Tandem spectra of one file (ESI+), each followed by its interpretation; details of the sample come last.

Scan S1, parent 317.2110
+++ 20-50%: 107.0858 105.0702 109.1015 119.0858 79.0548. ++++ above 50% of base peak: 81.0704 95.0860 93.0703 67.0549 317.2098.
Unassigned. Observed at 12.0 min.

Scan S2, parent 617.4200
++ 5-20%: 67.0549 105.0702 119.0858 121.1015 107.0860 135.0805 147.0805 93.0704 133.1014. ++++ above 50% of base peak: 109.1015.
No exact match. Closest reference: Fucoxanthin, CC(=O)OC1CC(C)(C)C(=C=CC(C)=CC=CC(C)=CC=CC=C(C)C=CC=C(C)C(=O)CC23OC2(C)CC(O)CC3(C)C)C(C)(O)C1 ([M+H]+ 659.4306), shifted by -42.0106 (-C2H2O). Formula C40H56O5, [M+H]+. Suggests an acetyl group removed. The link is tentative. Observed at 11.9 min.
Fragment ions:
- 147.0805 C10H11O+
- 135.0805 C9H11O+
- 133.1014 C10H13+
- 121.1015 C9H13+
- 119.0858 C9H11+
- 109.1015 C8H13+
- 107.0860 C8H11+
- 105.0702 C8H9+
- 93.0704 C7H9+
- 67.0549 C5H7+

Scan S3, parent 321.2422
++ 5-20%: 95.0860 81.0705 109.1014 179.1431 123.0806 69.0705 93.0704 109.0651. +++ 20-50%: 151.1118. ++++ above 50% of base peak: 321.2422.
The ion is C20H33O3+. Observed at 11.7 min.
Fragment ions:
- 321.2422 C20H33O3+ precursor
- 179.1431 C12H19O+
- 151.1118 C10H15O+
- 123.0806 C8H11O+
- 109.1014 C8H13+
- 109.0651 C7H9O+
- 95.0860 C7H11+
- 93.0704 C7H9+
- 81.0705 C6H9+
- 69.0705 C5H9+

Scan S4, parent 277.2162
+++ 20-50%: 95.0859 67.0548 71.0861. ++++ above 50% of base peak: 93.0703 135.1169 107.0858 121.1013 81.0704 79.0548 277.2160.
The ion is C18H29O2+. Observed at 11.7 min.
Fragment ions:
- 277.2160 C18H29O2+ precursor
- 135.1169 C10H15+
- 121.1013 C9H13+
- 107.0858 C8H11+
- 95.0859 C7H11+
- 93.0703 C7H9+
- 81.0704 C6H9+
- 79.0548 C6H7+
- 71.0861 C5H11+
- 67.0548 C5H7+

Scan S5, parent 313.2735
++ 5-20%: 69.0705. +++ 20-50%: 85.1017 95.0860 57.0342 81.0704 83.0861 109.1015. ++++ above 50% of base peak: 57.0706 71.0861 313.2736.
The ion is C19H37O3+. Class: Glycerolipids. Observed at 11.7 min.
Fragment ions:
- 313.2736 C19H37O3+ precursor
- 109.1015 C8H13+
- 95.0860 C7H11+
- 85.1017 C6H13+
- 83.0861 C6H11+
- 81.0704 C6H9+
- 71.0861 C5H11+
- 69.0705 C5H9+
- 57.0706 C4H9+
- 57.0342 C3H5O+

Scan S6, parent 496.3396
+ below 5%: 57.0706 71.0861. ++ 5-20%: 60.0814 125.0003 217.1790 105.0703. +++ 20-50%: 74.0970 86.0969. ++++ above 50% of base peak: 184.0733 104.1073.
Level 3: LPC 16:0 | C24H50NO7P | [M+H]+. Observed at 11.4 min.
Fragment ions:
- 184.0733 C5H15NO4P+
- 125.0003 C2H6O4P+
- 105.0703 C8H9+
- 104.1073 C5H14NO+
- 86.0969 C5H12N+
- 74.0970 C4H12N+
- 60.0814 C3H10N+
- 57.0706 C4H9+

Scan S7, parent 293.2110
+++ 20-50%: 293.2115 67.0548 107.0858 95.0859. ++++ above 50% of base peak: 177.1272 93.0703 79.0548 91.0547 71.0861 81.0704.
The ion is C18H29O3+. Observed at 11.6 min.
Fragment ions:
- 293.2115 C18H29O3+ precursor
- 177.1272 C12H17O+
- 107.0858 C8H11+
- 95.0859 C7H11+
- 93.0703 C7H9+
- 91.0547 C7H7+
- 81.0704 C6H9+
- 79.0548 C6H7+
- 71.0861 C5H11+
- 67.0548 C5H7+

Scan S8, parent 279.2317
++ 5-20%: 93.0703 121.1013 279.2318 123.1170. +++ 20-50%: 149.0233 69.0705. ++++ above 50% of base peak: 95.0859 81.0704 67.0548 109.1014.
The ion is C18H31O2+. Class: Fatty Acyls. Observed at 11.9 min.
Fragment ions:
- 279.2318 C18H31O2+ precursor
- 123.1170 C9H15+
- 121.1013 C9H13+
- 109.1014 C8H13+
- 95.0859 C7H11+
- 93.0703 C7H9+
- 81.0704 C6H9+
- 69.0705 C5H9+
- 67.0548 C5H7+

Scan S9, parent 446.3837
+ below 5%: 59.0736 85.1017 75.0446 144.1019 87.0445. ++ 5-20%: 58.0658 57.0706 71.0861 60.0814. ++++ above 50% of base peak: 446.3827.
The ion is C25H52NO5+. Observed at 11.6 min.
Fragment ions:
- 446.3827 C25H52NO5+ precursor
- 144.1019 C7H14NO2+
- 87.0445 C4H7O2+
- 85.1017 C6H13+
- 75.0446 C3H7O2+
- 71.0861 C5H11+
- 60.0814 C3H10N+
- 58.0658 C3H8N+
- 57.0706 C4H9+

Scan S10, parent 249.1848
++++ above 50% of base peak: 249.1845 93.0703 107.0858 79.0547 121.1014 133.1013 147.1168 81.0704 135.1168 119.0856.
The ion is C16H25O2+. Observed at 11.4 min.
Fragment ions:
- 249.1845 C16H25O2+ precursor
- 147.1168 C11H15+
- 135.1168 C10H15+
- 133.1013 C10H13+
- 121.1014 C9H13+
- 119.0856 C9H11+
- 107.0858 C8H11+
- 93.0703 C7H9+
- 81.0704 C6H9+
- 79.0547 C6H7+

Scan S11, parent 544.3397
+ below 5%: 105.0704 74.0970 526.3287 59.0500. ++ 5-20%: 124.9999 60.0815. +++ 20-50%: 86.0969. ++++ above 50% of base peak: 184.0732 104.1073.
Level 3: LPC 20:4 | C28H50NO7P | [M+H]+. Double-bond position and branching are not determined. Observed at 11.3 min.
Fragment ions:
- 184.0732 C5H15NO4P+
- 124.9999 C2H6O4P+
- 104.1073 C5H14NO+
- 86.0969 C5H12N+
- 60.0815 C3H10N+

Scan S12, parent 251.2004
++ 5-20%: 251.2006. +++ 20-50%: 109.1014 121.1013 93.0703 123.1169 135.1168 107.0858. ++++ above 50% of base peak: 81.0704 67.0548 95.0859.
The ion is C16H27O2+. Class: Fatty Acyls. Observed at 11.9 min.
Fragment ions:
- 251.2006 C16H27O2+ precursor
- 135.1168 C10H15+
- 123.1169 C9H15+
- 121.1013 C9H13+
- 109.1014 C8H13+
- 107.0858 C8H11+
- 95.0859 C7H11+
- 93.0703 C7H9+
- 81.0704 C6H9+
- 67.0548 C5H7+

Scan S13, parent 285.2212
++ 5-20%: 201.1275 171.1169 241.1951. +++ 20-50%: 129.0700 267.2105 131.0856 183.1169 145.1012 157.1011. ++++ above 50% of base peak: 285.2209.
The ion is C20H29O+. Observed at 11.7 min.
Fragment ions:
- 285.2209 C20H29O+ precursor
- 267.2105 C20H27+
- 241.1951 C18H25+
- 201.1275 C14H17O+
- 183.1169 C14H15+
- 171.1169 C13H15+
- 157.1011 C12H13+
- 145.1012 C11H13+
- 131.0856 C10H11+
- 129.0700 C10H9+

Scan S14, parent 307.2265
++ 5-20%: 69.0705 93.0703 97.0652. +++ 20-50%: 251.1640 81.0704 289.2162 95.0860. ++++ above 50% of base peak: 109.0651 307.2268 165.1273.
The ion is C19H31O3+. Observed at 11.5 min.
Fragment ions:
- 307.2268 C19H31O3+ precursor
- 289.2162 C19H29O2+
- 251.1640 C15H23O3+
- 165.1273 C11H17O+
- 109.0651 C7H9O+
- 97.0652 C6H9O+
- 95.0860 C7H11+
- 93.0703 C7H9+
- 81.0704 C6H9+
- 69.0705 C5H9+

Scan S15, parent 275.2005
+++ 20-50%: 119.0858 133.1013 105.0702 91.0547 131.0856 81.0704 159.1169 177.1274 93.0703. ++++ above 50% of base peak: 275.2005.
The ion is C18H27O2+. Observed at 11.6 min.
Fragment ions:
- 275.2005 C18H27O2+ precursor
- 177.1274 C12H17O+
- 159.1169 C12H15+
- 133.1013 C10H13+
- 131.0856 C10H11+
- 119.0858 C9H11+
- 105.0702 C8H9+
- 93.0703 C7H9+
- 91.0547 C7H7+
- 81.0704 C6H9+

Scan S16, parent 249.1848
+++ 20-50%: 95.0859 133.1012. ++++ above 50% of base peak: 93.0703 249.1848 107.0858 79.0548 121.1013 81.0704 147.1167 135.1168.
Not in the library, but it fragments like FA 18:4 offset by -28.0313 = -C2H4. So [M+H]+ of C16H24O2. Most simply C2H4 fewer (chain two carbons shorter), position undetermined. Treat the relationship as a lead only. Observed at 11.3 min.
Fragment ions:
- 249.1848 C16H25O2+ precursor
- 147.1167 C11H15+
- 135.1168 C10H15+
- 133.1012 C10H13+
- 121.1013 C9H13+
- 107.0858 C8H11+
- 95.0859 C7H11+
- 93.0703 C7H9+
- 81.0704 C6H9+
- 79.0548 C6H7+

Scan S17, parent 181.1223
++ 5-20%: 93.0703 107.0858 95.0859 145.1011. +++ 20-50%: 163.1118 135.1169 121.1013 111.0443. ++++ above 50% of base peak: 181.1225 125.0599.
The ion is C11H17O2+. Observed at 11.3 min.
Fragment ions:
- 181.1225 C11H17O2+ precursor
- 163.1118 C11H15O+
- 145.1011 C11H13+
- 135.1169 C10H15+
- 125.0599 C7H9O2+
- 121.1013 C9H13+
- 111.0443 C6H7O2+
- 107.0858 C8H11+
- 95.0859 C7H11+
- 93.0703 C7H9+

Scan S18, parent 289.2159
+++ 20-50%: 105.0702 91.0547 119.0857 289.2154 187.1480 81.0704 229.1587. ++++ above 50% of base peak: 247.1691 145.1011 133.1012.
The ion is C19H29O2+. Observed at 11.8 min.
Fragment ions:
- 289.2154 C19H29O2+ precursor
- 247.1691 C16H23O2+
- 229.1587 C16H21O+
- 187.1480 C14H19+
- 145.1011 C11H13+
- 133.1012 C10H13+
- 119.0857 C9H11+
- 105.0702 C8H9+
- 91.0547 C7H7+
- 81.0704 C6H9+

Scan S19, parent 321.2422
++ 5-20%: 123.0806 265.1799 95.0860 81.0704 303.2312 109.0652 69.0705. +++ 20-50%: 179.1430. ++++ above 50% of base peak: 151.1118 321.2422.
The ion is C20H33O3+. Observed at 11.6 min.
Fragment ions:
- 321.2422 C20H33O3+ precursor
- 265.1799 C16H25O3+
- 179.1430 C12H19O+
- 151.1118 C10H15O+
- 123.0806 C8H11O+
- 109.0652 C7H9O+
- 95.0860 C7H11+
- 81.0704 C6H9+
- 69.0705 C5H9+

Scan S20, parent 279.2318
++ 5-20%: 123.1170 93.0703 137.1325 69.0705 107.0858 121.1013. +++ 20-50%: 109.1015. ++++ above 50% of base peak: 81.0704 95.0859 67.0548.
The ion is C18H31O2+. Class: Fatty Acyls. Observed at 11.7 min.
Fragment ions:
- 137.1325 C10H17+
- 123.1170 C9H15+
- 121.1013 C9H13+
- 109.1015 C8H13+
- 107.0858 C8H11+
- 95.0859 C7H11+
- 93.0703 C7H9+
- 81.0704 C6H9+
- 69.0705 C5H9+
- 67.0548 C5H7+

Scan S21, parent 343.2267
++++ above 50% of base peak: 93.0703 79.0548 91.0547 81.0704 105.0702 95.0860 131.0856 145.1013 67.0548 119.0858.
The ion is C22H31O3+. Observed at 11.4 min.
Fragment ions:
- 145.1013 C11H13+
- 131.0856 C10H11+
- 119.0858 C9H11+
- 105.0702 C8H9+
- 95.0860 C7H11+
- 93.0703 C7H9+
- 91.0547 C7H7+
- 81.0704 C6H9+
- 79.0548 C6H7+
- 67.0548 C5H7+

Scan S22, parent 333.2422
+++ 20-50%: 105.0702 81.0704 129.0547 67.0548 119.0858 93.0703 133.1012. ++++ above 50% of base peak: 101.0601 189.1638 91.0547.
The ion is C21H33O3+. Observed at 11.3 min.
Fragment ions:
- 189.1638 C14H21+
- 133.1012 C10H13+
- 129.0547 C6H9O3+
- 119.0858 C9H11+
- 105.0702 C8H9+
- 101.0601 C5H9O2+
- 93.0703 C7H9+
- 91.0547 C7H7+
- 81.0704 C6H9+
- 67.0548 C5H7+

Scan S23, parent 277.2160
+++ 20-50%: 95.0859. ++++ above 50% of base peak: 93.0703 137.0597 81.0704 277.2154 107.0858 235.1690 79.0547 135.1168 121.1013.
The ion is C18H29O2+. Class: Fatty Acyls. Observed at 11.8 min.
Fragment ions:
- 277.2154 C18H29O2+ precursor
- 235.1690 C15H23O2+
- 137.0597 C8H9O2+
- 135.1168 C10H15+
- 121.1013 C9H13+
- 107.0858 C8H11+
- 95.0859 C7H11+
- 93.0703 C7H9+
- 81.0704 C6H9+
- 79.0547 C6H7+

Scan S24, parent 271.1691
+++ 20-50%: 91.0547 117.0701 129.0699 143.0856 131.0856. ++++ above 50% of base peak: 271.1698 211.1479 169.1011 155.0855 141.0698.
The ion is C18H23O2+. Observed at 11.9 min.
Fragment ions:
- 271.1698 C18H23O2+ precursor
- 211.1479 C16H19+
- 169.1011 C13H13+
- 155.0855 C12H11+
- 143.0856 C11H11+
- 141.0698 C11H9+
- 131.0856 C10H11+
- 129.0699 C10H9+
- 117.0701 C9H9+
- 91.0547 C7H7+

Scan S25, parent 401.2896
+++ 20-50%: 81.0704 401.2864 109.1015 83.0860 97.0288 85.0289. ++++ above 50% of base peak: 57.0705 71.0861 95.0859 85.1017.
The ion is C22H41O6+. Observed at 11.6 min.
Fragment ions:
- 401.2864 C22H41O6+ precursor
- 109.1015 C8H13+
- 97.0288 C5H5O2+
- 95.0859 C7H11+
- 85.1017 C6H13+
- 85.0289 C4H5O2+
- 83.0860 C6H11+
- 81.0704 C6H9+
- 71.0861 C5H11+
- 57.0705 C4H9+

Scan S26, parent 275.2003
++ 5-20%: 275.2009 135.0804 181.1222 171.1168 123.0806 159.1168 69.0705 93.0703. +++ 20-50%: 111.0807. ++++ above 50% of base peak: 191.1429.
The ion is C18H27O2+. Observed at 11.9 min.
Chance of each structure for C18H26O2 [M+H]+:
- CC(=O)C=CC=C(C)C=CC12OC1(C)CCCC2(C)C (0.36)
- CC(=O)CCC=C(C)C=CC1=C(C)C(=O)CCC1(C)C (0.17)
- CC(=O)CCC=C(C)C=CC1C(C)=CC(=O)CC1(C)C (0.04)
- CC(=O)C=CC1(C)C(C)CCC2(C)C(C)=CC(=O)CC21 (0.04)
- something else (0.39)
Fragment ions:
- 275.2009 C18H27O2+ precursor
- 191.1429 C13H19O+
- 181.1222 C11H17O2+
- 171.1168 C13H15+
- 159.1168 C12H15+
- 135.0804 C9H11O+
- 123.0806 C8H11O+
- 111.0807 C7H11O+
- 93.0703 C7H9+
- 69.0705 C5H9+

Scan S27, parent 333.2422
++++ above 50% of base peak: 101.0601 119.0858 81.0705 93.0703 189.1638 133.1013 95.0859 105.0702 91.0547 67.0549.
The ion is C21H33O3+. Observed at 11.6 min.
Fragment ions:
- 189.1638 C14H21+
- 133.1013 C10H13+
- 119.0858 C9H11+
- 105.0702 C8H9+
- 101.0601 C5H9O2+
- 95.0859 C7H11+
- 93.0703 C7H9+
- 91.0547 C7H7+
- 81.0705 C6H9+
- 67.0549 C5H7+

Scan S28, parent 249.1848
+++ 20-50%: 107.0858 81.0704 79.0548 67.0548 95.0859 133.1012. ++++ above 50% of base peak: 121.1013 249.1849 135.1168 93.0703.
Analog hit: FA 18:3;O | [M+H-H2O]+ | delta -28.0313 | -C2H4. Ion formula C16H25O2+. Treat the relationship as a lead only. Observed at 11.8 min.
Fragment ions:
- 249.1849 C16H25O2+ precursor
- 135.1168 C10H15+
- 133.1012 C10H13+
- 121.1013 C9H13+
- 107.0858 C8H11+
- 95.0859 C7H11+
- 93.0703 C7H9+
- 81.0704 C6H9+
- 79.0548 C6H7+
- 67.0548 C5H7+

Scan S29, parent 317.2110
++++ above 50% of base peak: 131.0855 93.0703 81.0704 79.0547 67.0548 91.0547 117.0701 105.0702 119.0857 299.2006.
Best ion formula, uncertain: C20H29O3+. Observed at 11.2 min.
Fragment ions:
- 299.2006 C20H27O2+
- 131.0855 C10H11+
- 119.0857 C9H11+
- 117.0701 C9H9+
- 105.0702 C8H9+
- 93.0703 C7H9+
- 91.0547 C7H7+
- 81.0704 C6H9+
- 79.0547 C6H7+
- 67.0548 C5H7+

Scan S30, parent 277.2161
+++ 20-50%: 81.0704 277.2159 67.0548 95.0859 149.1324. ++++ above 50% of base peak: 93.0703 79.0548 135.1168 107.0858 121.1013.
The ion is C18H29O2+. Observed at 11.4 min.
Fragment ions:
- 277.2159 C18H29O2+ precursor
- 149.1324 C11H17+
- 135.1168 C10H15+
- 121.1013 C9H13+
- 107.0858 C8H11+
- 95.0859 C7H11+
- 93.0703 C7H9+
- 81.0704 C6H9+
- 79.0548 C6H7+
- 67.0548 C5H7+

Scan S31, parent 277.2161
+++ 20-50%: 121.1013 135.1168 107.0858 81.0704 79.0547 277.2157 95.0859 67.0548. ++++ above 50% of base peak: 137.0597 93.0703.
The ion is C18H29O2+. Class: Fatty Acyls. Observed at 11.3 min.
Fragment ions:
- 277.2157 C18H29O2+ precursor
- 137.0597 C8H9O2+
- 135.1168 C10H15+
- 121.1013 C9H13+
- 107.0858 C8H11+
- 95.0859 C7H11+
- 93.0703 C7H9+
- 81.0704 C6H9+
- 79.0547 C6H7+
- 67.0548 C5H7+

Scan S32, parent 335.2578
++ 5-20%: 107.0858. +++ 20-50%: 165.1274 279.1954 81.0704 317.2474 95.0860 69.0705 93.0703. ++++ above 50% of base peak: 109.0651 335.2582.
The ion is C21H35O3+. Observed at 11.9 min.
Fragment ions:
- 335.2582 C21H35O3+ precursor
- 317.2474 C21H33O2+
- 279.1954 C17H27O3+
- 165.1274 C11H17O+
- 109.0651 C7H9O+
- 107.0858 C8H11+
- 95.0860 C7H11+
- 93.0703 C7H9+
- 81.0704 C6H9+
- 69.0705 C5H9+

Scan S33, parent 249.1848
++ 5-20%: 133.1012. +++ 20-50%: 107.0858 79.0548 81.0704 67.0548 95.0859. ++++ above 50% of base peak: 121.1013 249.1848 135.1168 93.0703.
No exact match. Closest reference: FA 18:3;O ([M+H-H2O]+ 277.2162), shifted by -28.0313 (-C2H4). That gives C16H25O2+. Observed at 11.7 min.
Fragment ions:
- 249.1848 C16H25O2+ precursor
- 135.1168 C10H15+
- 133.1012 C10H13+
- 121.1013 C9H13+
- 107.0858 C8H11+
- 95.0859 C7H11+
- 93.0703 C7H9+
- 81.0704 C6H9+
- 79.0548 C6H7+
- 67.0548 C5H7+

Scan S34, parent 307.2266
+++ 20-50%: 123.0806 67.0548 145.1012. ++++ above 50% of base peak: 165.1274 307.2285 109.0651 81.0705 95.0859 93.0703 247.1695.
The ion is C19H31O3+. Observed at 11.7 min.
Fragment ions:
- 307.2285 C19H31O3+ precursor
- 247.1695 C16H23O2+
- 165.1274 C11H17O+
- 145.1012 C11H13+
- 123.0806 C8H11O+
- 109.0651 C7H9O+
- 95.0859 C7H11+
- 93.0703 C7H9+
- 81.0705 C6H9+
- 67.0548 C5H7+

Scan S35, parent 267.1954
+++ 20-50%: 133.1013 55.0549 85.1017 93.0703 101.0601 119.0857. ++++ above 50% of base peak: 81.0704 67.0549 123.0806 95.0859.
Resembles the [M+H]+ spectrum of FA 18:3;O (m/z 295.2268); the precursor differs by -C2H4. That gives C16H26O3 ([M+H]+). Most simply C2H4 fewer (chain two carbons shorter), position undetermined. The formula is firmer than the structure. Observed at 11.3 min.
Fragment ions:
- 133.1013 C10H13+
- 123.0806 C8H11O+
- 119.0857 C9H11+
- 95.0859 C7H11+
- 93.0703 C7H9+
- 85.1017 C6H13+
- 81.0704 C6H9+
- 67.0549 C5H7+
- 55.0549 C4H7+

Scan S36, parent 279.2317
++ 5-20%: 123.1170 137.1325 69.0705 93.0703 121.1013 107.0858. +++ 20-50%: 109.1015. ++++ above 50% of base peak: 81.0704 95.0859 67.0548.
The ion is C18H31O2+. Class: Fatty Acyls. Observed at 11.6 min.
Fragment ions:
- 137.1325 C10H17+
- 123.1170 C9H15+
- 121.1013 C9H13+
- 109.1015 C8H13+
- 107.0858 C8H11+
- 95.0859 C7H11+
- 93.0703 C7H9+
- 81.0704 C6H9+
- 69.0705 C5H9+
- 67.0548 C5H7+

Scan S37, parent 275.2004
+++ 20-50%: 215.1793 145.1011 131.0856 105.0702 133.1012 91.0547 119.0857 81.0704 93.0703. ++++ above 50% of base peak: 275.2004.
The ion is C18H27O2+. Class: Fatty Acyls. Observed at 11.5 min.
Chance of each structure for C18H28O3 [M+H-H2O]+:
- FA 18:4+1O, CCC=CCC1C(=O)C=CC1CCCCCCCC(=O)O (0.12)
- 10-OPDA, CCC=CCC1C=CC(=O)C1CCCCCCCC(=O)O (0.03)
- something else (0.85)
Fragment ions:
- 275.2004 C18H27O2+ precursor
- 215.1793 C16H23+
- 145.1011 C11H13+
- 133.1012 C10H13+
- 131.0856 C10H11+
- 119.0857 C9H11+
- 105.0702 C8H9+
- 93.0703 C7H9+
- 91.0547 C7H7+
- 81.0704 C6H9+

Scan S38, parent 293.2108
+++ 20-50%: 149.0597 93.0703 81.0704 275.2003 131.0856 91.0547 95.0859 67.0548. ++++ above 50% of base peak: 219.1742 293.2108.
The ion is C18H29O3+. Observed at 11.5 min.
Fragment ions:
- 293.2108 C18H29O3+ precursor
- 275.2003 C18H27O2+
- 219.1742 C15H23O+
- 149.0597 C9H9O2+
- 131.0856 C10H11+
- 95.0859 C7H11+
- 93.0703 C7H9+
- 91.0547 C7H7+
- 81.0704 C6H9+
- 67.0548 C5H7+

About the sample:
Source: Rivularia sp.
MS platform: Q Exactive HF
Material: cyanobacterial biofilm crude extract
Project: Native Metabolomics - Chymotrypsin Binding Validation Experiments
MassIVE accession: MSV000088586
